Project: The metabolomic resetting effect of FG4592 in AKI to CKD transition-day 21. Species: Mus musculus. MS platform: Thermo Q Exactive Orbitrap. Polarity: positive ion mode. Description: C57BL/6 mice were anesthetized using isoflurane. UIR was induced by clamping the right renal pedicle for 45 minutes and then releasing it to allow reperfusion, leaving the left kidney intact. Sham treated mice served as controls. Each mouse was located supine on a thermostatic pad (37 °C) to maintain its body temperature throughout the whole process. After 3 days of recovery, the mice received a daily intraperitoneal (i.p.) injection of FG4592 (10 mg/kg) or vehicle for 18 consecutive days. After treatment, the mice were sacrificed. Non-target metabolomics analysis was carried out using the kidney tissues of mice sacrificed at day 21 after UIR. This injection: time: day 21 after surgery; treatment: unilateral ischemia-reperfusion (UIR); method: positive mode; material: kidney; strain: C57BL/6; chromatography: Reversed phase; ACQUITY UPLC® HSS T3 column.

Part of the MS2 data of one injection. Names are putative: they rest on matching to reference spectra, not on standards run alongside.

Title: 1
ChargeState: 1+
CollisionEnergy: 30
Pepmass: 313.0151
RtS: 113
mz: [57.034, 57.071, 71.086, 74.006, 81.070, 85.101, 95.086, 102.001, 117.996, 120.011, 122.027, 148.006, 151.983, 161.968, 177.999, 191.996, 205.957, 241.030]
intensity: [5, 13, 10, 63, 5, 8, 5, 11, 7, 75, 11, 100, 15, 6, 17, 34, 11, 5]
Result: C8H13N2O7S2+; most likely C8H12N2O7S2 as [M+H]+. No structure assigned. Likely class: Carboxylic acids and derivatives. Confidence 0.98.
Chance of each structure for C8H12N2O7S2 [M+H]+: 46% NC(CSSCC(NC(=O)C(=O)O)C(=O)O)C(=O)O; 5% NC(CSSCC(N)C(=O)OC(=O)O)C(=O)OC=O; 49% something else
Peaks: m/z 205.957 C5H4NO4S2+; m/z 191.996 C5H6NO5S+; m/z 148.006 C4H6NO3S+; m/z 122.027 C3H8NO2S+; m/z 120.011 C3H6NO2S+; m/z 117.996 C3H4NO2S+; m/z 102.001 C3H4NOS+; m/z 95.086 C7H11+; m/z 85.101 C6H13+; m/z 81.070 C6H9+; m/z 74.006 C2H4NS+; m/z 71.086 C5H11+; m/z 57.071 C4H9+; m/z 57.034 C3H5O+

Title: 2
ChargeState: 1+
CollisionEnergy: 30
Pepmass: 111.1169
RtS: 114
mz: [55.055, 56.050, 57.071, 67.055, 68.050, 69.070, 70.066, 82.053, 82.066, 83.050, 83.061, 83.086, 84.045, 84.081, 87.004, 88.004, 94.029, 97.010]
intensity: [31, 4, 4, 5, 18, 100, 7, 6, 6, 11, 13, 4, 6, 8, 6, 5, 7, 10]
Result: Ion formula C8H15+; adduct and structure open. Confidence 0.92.
Peaks: m/z 83.086 C6H11+ (loss of C2H4); m/z 69.070 C5H9+ (loss of C3H6); m/z 67.055 C5H7+ (loss of C3H8); m/z 55.055 C4H7+ (loss of C4H8)

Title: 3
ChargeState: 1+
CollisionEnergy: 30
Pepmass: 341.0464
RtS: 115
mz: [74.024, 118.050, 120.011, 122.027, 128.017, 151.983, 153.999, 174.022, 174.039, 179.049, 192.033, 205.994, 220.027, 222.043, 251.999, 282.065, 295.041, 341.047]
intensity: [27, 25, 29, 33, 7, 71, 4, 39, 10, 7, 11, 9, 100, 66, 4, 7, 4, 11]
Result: Level 3: related to the [M+H]+ ion of a known compound, CC(NC(CSSCC(N)C(=O)O)C(=O)O)C(=O)O, with +CO (+27.9949 Da). So [M+H]+ of C10H16N2O7S2. The scaffold is a hypothesis.
Peaks: m/z 341.047 C10H17N2O7S2+ precursor; m/z 295.041 C9H15N2O5S2+ (loss of CH2O2); m/z 251.999 C7H10NO5S2+ (loss of C3H7NO2); m/z 222.043 C7H12NO5S+; m/z 220.027 C7H10NO5S+; m/z 192.033 C6H10NO4S+; m/z 174.022 C6H8NO3S+; m/z 128.017 C5H6NOS+; m/z 122.027 C3H8NO2S+; m/z 120.011 C3H6NO2S+; m/z 118.050 C4H8NO3+; m/z 74.024 C2H4NO2+

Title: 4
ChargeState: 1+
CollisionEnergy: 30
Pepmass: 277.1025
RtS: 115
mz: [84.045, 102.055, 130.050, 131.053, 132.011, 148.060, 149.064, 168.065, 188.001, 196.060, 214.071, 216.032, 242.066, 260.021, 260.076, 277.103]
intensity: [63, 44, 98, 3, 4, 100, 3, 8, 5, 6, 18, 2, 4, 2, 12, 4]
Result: Level 2: .gamma.-Glutamyl-L-glutamic Acid | C10H16N2O7 | [M+H]+ | NC(CCC(=O)NC(CCC(=O)O)C(=O)O)C(=O)O. Belongs to Organic acids and derivatives > Carboxylic acids and derivatives.
Peaks: m/z 277.103 C10H17N2O7+ precursor; m/z 260.076 C10H14NO7+ (loss of NH3); m/z 242.066 C10H12NO6+ (loss of H2O + NH3); m/z 214.071 C9H12NO5+ (loss of CH5NO2); m/z 196.060 C9H10NO4+ (loss of CH7NO3); m/z 168.065 C8H10NO3+; m/z 148.060 C5H10NO4+ (*NC(CCC(=O)O)C(=O)O); m/z 130.050 C5H8NO3+ (*C(=O)CCC(N)C(=O)O); m/z 102.055 C4H8NO2+ (*CCC(N)C(=O)O); m/z 84.045 C4H6NO+

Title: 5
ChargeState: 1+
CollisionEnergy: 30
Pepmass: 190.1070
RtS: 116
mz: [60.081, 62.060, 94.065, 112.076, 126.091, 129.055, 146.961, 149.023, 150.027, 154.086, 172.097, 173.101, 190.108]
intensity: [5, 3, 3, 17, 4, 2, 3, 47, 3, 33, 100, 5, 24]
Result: Ion formula C8H16NO4+; adduct and structure open. Confidence 1.00.
Peaks: m/z 190.108 C8H16NO4+ precursor; m/z 172.097 C8H14NO3+ (loss of H2O); m/z 154.086 C8H12NO2+ (loss of 2 H2O); m/z 126.091 C7H12NO+ (loss of CH2O2 + H2O); m/z 112.076 C6H10NO+ (loss of C2H6O3); m/z 60.081 C3H10N+

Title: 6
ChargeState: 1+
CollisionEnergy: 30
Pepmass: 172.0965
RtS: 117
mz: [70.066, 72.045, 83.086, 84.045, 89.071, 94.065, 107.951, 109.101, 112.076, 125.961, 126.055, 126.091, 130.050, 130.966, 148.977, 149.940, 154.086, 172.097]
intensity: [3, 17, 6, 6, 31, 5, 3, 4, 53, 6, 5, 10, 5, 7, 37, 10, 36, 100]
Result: Ion formula C8H14NO3+; adduct and structure open. Confidence 0.99.
Peaks: m/z 172.097 C8H14NO3+ precursor; m/z 154.086 C8H12NO2+ (loss of H2O); m/z 130.050 C5H8NO3+ (loss of C3H6); m/z 126.091 C7H12NO+ (loss of CH2O2); m/z 126.055 C6H8NO2+ (loss of C2H6O); m/z 112.076 C6H10NO+ (loss of C2H4O2); m/z 94.065 C6H8N+ (loss of C2H6O3); m/z 84.045 C4H6NO+ (loss of C4H8O2); m/z 83.086 C6H11+ (loss of C2H3NO3); m/z 72.045 C3H6NO+; m/z 70.066 C4H8N+

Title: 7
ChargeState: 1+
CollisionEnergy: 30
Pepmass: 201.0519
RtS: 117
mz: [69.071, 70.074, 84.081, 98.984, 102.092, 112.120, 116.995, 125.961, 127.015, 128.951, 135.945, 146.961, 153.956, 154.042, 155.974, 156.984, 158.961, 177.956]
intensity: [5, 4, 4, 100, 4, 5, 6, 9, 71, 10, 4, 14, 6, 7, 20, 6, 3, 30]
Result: C5H14O6P+; most likely C5H13O6P as [M+H]+. No structure assigned. Confidence 0.91.
Chance of each structure for C5H13O6P [M+H]+: 9% 1,3-dihydroxypropan-2-yl ethyl hydrogen phosphate, CCOP(=O)(O)OC(CO)CO; 8% 2,3-dihydroxypropyl ethyl hydrogen phosphate, CCOP(=O)(O)OCC(O)CO; 83% something else
Peaks: m/z 127.015 C2H8O4P+ (loss of C3H6O2); m/z 116.995 H6O5P+ (loss of C5H8O); m/z 98.984 H4O4P+; m/z 69.071 C5H9+

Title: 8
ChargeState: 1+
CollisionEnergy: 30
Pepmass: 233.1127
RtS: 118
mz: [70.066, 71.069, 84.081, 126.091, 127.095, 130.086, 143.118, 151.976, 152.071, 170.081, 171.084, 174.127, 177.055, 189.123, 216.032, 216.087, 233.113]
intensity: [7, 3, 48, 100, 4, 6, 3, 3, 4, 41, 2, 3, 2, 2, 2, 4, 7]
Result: C9H17N2O5+; most likely C9H16N2O5 as [M+H]+. No structure assigned. Likely class: Carboxylic acids and derivatives. Confidence 0.86.
Chance of each structure for C9H16N2O5 [M+H]+: 24% 2-amino-6-[(2-carboxyacetyl)amino]hexanoic acid, NC(CCCCNC(=O)CC(=O)O)C(=O)O; 76% something else
Peaks: m/z 233.113 C9H17N2O5+ precursor; m/z 216.087 C9H14NO5+ (loss of NH3); m/z 170.081 C8H12NO3+ (loss of CH5NO2); m/z 152.071 C8H10NO2+ (loss of CH7NO3); m/z 130.086 C6H12NO2+; m/z 126.091 C7H12NO+; m/z 84.081 C5H10N+; m/z 70.066 C4H8N+

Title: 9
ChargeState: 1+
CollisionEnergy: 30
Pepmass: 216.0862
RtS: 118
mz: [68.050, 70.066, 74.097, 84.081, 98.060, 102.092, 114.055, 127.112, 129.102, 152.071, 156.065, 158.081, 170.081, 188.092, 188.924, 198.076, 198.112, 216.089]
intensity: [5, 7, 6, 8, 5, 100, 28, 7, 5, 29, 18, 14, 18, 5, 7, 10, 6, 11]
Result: C9H14NO5+; most likely C9H13NO5 as [M+H]+. No structure assigned. Confidence 0.91.
Peaks: m/z 216.089 C9H14NO5+ precursor; m/z 198.076 C9H12NO4+ (loss of H2O); m/z 188.092 C8H14NO4+ (loss of CO); m/z 170.081 C8H12NO3+ (loss of CH2O2); m/z 158.081 C7H12NO3+ (loss of C2H2O2); m/z 156.065 C7H10NO3+ (loss of C2H4O2); m/z 152.071 C8H10NO2+ (loss of CH2O2 + H2O); m/z 114.055 C5H8NO2+; m/z 102.092 C5H12NO+; m/z 98.060 C5H8NO+; m/z 84.081 C5H10N+; m/z 70.066 C4H8N+; m/z 68.050 C4H6N+

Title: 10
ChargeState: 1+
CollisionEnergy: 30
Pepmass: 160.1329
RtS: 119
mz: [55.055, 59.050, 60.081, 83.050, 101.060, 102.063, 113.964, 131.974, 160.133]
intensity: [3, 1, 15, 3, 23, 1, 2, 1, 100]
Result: Ion formula C8H18NO2+; adduct and structure open. Confidence 1.00.
Peaks: m/z 160.133 C8H18NO2+ precursor; m/z 101.060 C5H9O2+ (loss of C3H9N); m/z 83.050 C5H7O+ (loss of C3H11NO); m/z 60.081 C3H10N+; m/z 55.055 C4H7+

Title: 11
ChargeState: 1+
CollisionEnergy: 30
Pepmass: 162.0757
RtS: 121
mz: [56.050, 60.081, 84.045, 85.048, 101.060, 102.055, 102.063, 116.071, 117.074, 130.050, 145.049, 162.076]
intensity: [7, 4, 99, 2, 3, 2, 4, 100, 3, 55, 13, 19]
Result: Level 2: Glutamic acid gamma methyl ester | C6H11NO4 | [M+H]+ | COC(=O)CCC(N)C(=O)O.
Peaks: m/z 162.076 C6H12NO4+ precursor; m/z 145.049 C6H9O4+ (loss of NH3); m/z 130.050 C5H8NO3+ (loss of CH4O); m/z 116.071 C5H10NO2+ (loss of CH2O2); m/z 102.055 C4H8NO2+ (*CCC(N)C(=O)O); m/z 84.045 C4H6NO+ (loss of C2H6O3); m/z 56.050 C3H6N+

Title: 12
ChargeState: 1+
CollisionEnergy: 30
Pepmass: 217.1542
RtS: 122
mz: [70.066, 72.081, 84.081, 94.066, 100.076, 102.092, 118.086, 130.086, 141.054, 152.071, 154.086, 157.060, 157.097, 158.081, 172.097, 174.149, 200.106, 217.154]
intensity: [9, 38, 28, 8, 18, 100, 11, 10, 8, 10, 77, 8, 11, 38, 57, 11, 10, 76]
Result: Ion formula probably C10H21N2O3+. Confidence 0.90.
Peaks: m/z 217.154 C10H21N2O3+ precursor; m/z 174.149 C9H20NO2+ (loss of HNCO); m/z 172.097 C8H14NO3+ (loss of C2H7N); m/z 158.081 C7H12NO3+ (loss of C3H9N); m/z 157.097 C7H13N2O2+ (loss of C3H8O); m/z 154.086 C8H12NO2+ (loss of C2H9NO); m/z 130.086 C6H12NO2+ (loss of C4H9NO); m/z 118.086 C5H12NO2+ (loss of C5H9NO); m/z 102.092 C5H12NO+; m/z 100.076 C5H10NO+; m/z 94.066 C6H8N+; m/z 84.081 C5H10N+; m/z 72.081 C4H10N+; m/z 70.066 C4H8N+

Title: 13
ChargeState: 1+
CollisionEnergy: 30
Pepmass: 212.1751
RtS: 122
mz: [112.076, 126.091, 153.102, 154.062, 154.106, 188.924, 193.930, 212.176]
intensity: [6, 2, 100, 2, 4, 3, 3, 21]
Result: Ion formula C11H22N3O+; adduct and structure open. Confidence 0.94.
Peaks: m/z 212.176 C11H22N3O+ precursor; m/z 153.102 C8H13N2O+ (loss of C3H9N); m/z 112.076 C6H10NO+

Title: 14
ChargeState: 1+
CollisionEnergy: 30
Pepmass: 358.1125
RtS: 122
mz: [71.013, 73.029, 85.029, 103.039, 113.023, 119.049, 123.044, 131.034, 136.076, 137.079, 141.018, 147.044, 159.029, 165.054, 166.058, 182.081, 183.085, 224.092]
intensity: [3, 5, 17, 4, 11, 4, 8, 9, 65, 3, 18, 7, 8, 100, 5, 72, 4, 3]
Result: Ion formula C15H20NO9+; adduct and structure open. Likely class: Carboxylic acids and derivatives. Confidence 1.00.
Peaks: m/z 182.081 C9H12NO3+; m/z 165.054 C9H9O3+; m/z 159.029 C6H7O5+; m/z 147.044 C9H7O2+; m/z 141.018 C6H5O4+; m/z 136.076 C8H10NO+; m/z 131.034 C5H7O4+; m/z 123.044 C7H7O2+; m/z 119.049 C8H7O+; m/z 113.023 C5H5O3+; m/z 85.029 C4H5O2+; m/z 73.029 C3H5O2+

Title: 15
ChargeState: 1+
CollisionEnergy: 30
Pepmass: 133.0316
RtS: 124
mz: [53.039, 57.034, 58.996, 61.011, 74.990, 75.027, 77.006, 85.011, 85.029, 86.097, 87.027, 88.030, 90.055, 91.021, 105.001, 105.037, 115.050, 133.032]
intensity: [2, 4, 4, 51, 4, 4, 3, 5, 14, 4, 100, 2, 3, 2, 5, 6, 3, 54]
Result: C5H9O2S+; most likely C5H8O2S as [M+H]+. No structure assigned. Likely class: Lactones. Confidence 0.93.
Chance of each structure for C5H8O2S [M+H]+: 42% 3-methylsulfanyloxolan-2-one, CSC1CCOC1=O; 58% something else
Peaks: m/z 133.032 C5H9O2S+ precursor; m/z 105.037 C4H9OS+ (loss of CO); m/z 105.001 C3H5O2S+ (loss of C2H4); m/z 87.027 C4H7S+ (loss of CH2O2); m/z 85.029 C4H5O2+ (loss of CH4S); m/z 85.011 C4H5S+ (loss of CH4O2); m/z 75.027 C3H7S+ (loss of C2H2O2); m/z 61.011 C2H5S+ (loss of C3H4O2); m/z 58.996 C2H3S+ (loss of C3H6O2); m/z 57.034 C3H5O+ (loss of C2H4OS)

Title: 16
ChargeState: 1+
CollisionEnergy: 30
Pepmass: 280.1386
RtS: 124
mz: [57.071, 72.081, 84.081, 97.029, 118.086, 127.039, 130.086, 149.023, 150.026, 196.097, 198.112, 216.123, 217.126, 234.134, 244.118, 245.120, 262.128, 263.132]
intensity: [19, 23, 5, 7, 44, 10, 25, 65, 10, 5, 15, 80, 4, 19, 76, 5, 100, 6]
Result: C11H22NO7+; most likely C11H21NO7 as [M+H]+. No structure assigned. Likely class: Carboxylic acids and derivatives. Confidence 0.97.
Chance of each structure for C11H21NO7 [M+H]+: 15% N-(1-Deoxy-1-fructosyl)valine, CC(C)C(NCC1(O)OC(CO)C(O)C1O)C(=O)O; 8% CC(C)C(NCC(=O)C(O)C(O)C(O)CO)C(=O)O; 7% N-(1-deoxy-fructopyranos-1-yl)-valine betaine, CC(C)C(NCC1(O)OCC(O)C(O)C1O)C(=O)O; 70% something else
Peaks: m/z 262.128 C11H20NO6+ (loss of H2O); m/z 244.118 C11H18NO5+ (loss of 2 H2O); m/z 234.134 C10H20NO5+ (loss of CH2O2); m/z 216.123 C10H18NO4+ (loss of CH2O2 + H2O); m/z 198.112 C10H16NO3+ (loss of CH6O4); m/z 196.097 C10H14NO3+ (loss of CH8O4); m/z 149.023 C8H5O3+; m/z 130.086 C6H12NO2+; m/z 127.039 C6H7O3+; m/z 118.086 C5H12NO2+; m/z 97.029 C5H5O2+; m/z 84.081 C5H10N+; m/z 72.081 C4H10N+; m/z 57.071 C4H9+

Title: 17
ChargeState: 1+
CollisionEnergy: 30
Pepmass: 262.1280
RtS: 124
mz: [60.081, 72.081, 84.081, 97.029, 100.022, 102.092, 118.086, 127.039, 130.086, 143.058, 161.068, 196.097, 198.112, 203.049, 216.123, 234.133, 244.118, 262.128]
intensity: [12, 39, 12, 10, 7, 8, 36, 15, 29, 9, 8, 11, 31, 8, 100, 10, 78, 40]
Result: Ion formula C11H20NO6+; adduct and structure open. Likely class: Carboxylic acids and derivatives. Confidence 1.00.
Peaks: m/z 262.128 C11H20NO6+ precursor; m/z 244.118 C11H18NO5+ (loss of H2O); m/z 234.133 C10H20NO5+ (loss of CO); m/z 216.123 C10H18NO4+ (loss of CH2O2); m/z 198.112 C10H16NO3+ (loss of CH2O2 + H2O); m/z 196.097 C10H14NO3+ (loss of CH6O3); m/z 130.086 C6H12NO2+; m/z 127.039 C6H7O3+; m/z 118.086 C5H12NO2+; m/z 102.092 C5H12NO+; m/z 97.029 C5H5O2+; m/z 84.081 C5H10N+; m/z 72.081 C4H10N+; m/z 60.081 C3H10N+

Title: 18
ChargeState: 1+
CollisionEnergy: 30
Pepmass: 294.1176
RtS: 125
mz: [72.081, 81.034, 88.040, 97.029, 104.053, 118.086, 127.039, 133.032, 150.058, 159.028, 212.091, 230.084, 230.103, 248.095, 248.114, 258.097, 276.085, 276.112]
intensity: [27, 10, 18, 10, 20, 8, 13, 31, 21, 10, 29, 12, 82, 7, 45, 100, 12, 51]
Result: C11H20NO8+; most likely C11H19NO8 as [M+H]+. No structure assigned. Likely class: Carboxylic acids and derivatives. Confidence 0.96.
Chance of each structure for C11H19NO8 [M+H]+: 13% CC(C)C(NC(=O)C1OC(O)C(O)C(O)C1O)C(=O)O (in silico); 87% something else
Peaks: m/z 276.085 C11H16O8+•; m/z 258.097 C11H16NO6+ (loss of 2 H2O); m/z 230.103 C10H16NO5+ (loss of CH2O2 + H2O); m/z 212.091 C10H14NO4+ (loss of CH6O4); m/z 127.039 C6H7O3+; m/z 118.086 C5H12NO2+; m/z 97.029 C5H5O2+; m/z 88.040 C3H6NO2+; m/z 81.034 C5H5O+; m/z 72.081 C4H10N+

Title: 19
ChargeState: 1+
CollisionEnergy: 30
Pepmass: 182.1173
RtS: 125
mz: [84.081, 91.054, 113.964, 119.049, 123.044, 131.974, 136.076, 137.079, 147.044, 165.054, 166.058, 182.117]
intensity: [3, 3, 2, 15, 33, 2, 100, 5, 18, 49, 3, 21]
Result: C10H16NO2+; most likely C10H15NO2 as [M+H]+. No structure assigned. Confidence 0.93.
Chance of each structure for C10H15NO2 [M+H]+: 38% Etilefrine, CCNCC(O)c1cccc(O)c1; 62% something else
Peaks: m/z 182.117 C10H16NO2+ precursor; m/z 136.076 C8H10NO+ (loss of C2H6O); m/z 123.044 C7H7O2+ (loss of C3H9N); m/z 119.049 C8H7O+ (loss of C2H9NO)

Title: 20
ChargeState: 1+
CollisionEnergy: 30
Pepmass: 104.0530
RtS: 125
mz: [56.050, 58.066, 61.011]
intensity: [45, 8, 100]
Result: Ion formula C4H10NS+; adduct and structure open. Possibly formed in the source. Confidence 1.00.
Peaks: m/z 61.011 C2H5S+ (loss of C2H5N); m/z 58.066 C3H8N+ (loss of CH2S); m/z 56.050 C3H6N+ (loss of CH4S)
